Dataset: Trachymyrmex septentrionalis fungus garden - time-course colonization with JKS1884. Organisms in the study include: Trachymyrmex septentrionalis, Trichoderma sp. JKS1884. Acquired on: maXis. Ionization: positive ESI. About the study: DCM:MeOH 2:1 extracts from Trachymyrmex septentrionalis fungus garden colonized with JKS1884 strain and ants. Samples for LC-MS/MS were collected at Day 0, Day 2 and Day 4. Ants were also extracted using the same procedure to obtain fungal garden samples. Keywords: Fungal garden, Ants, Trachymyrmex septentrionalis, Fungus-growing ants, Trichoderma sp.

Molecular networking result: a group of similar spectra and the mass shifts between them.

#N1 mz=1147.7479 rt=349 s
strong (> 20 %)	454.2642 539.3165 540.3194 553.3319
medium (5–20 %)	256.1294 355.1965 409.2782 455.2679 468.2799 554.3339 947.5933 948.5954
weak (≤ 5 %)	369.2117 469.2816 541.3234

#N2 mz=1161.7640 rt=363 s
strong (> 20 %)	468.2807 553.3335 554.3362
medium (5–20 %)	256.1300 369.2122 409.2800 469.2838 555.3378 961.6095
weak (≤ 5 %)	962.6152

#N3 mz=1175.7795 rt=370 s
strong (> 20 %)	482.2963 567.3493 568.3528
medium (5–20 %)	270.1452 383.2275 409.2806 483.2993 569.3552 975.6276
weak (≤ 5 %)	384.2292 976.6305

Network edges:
N2 to N3: +14.0155, +CH2
N1 to N2: +14.0161, +CH2

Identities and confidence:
N2: Level 3: C57H100N12O13 | [M+H]+ | Trichodermide D or isomer | CCC(C)C(NC(=O)C(CCC(N)=O)NC(=O)C(C)(C)NC(C)=O)C(=O)NC(C(=O)NC(C)(C)C(=O)N1CCCC1C(=O)NC(C(=O)NC(CC(C)C)C(=O)NC(C)(C)C(=O)N1CCCC1C(=O)NC(CO)C(C)C)C(C)CC)C(C)C
N3: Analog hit: Trichodermide D | CCC(C)C(NC(=O)C(CCC(N)=O)NC(=O)C(C)(C)NC(C)=O)C(=O)NC(C(=O)NC(C)(C)C(=O)N1CCCC1C(=O)NC(C(=O)NC(CC(C)C)C(=O)NC(C)(C)C(=O)N1CCCC1C(=O)NC(CO)C(C)C)C(C)CC)C(C)C | [M+H]+ | delta +14.0157 | +CH2. (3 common, 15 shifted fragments) So [M+H]+ of C58H102N12O13. Reads as one more CH2 (methylated form or homolog).
N1: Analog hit: Trichodermide D | CCC(C)C(NC(=O)C(CCC(N)=O)NC(=O)C(C)(C)NC(C)=O)C(=O)NC(C(=O)NC(C)(C)C(=O)N1CCCC1C(=O)NC(C(=O)NC(CC(C)C)C(=O)NC(C)(C)C(=O)N1CCCC1C(=O)NC(CO)C(C)C)C(C)CC)C(C)C | [M+H]+ | delta -14.0157 | -CH2. 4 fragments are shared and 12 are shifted. Formula C56H98N12O13, [M+H]+. Suggests one CH2 fewer (demethylated form or lower homolog). The link is tentative.
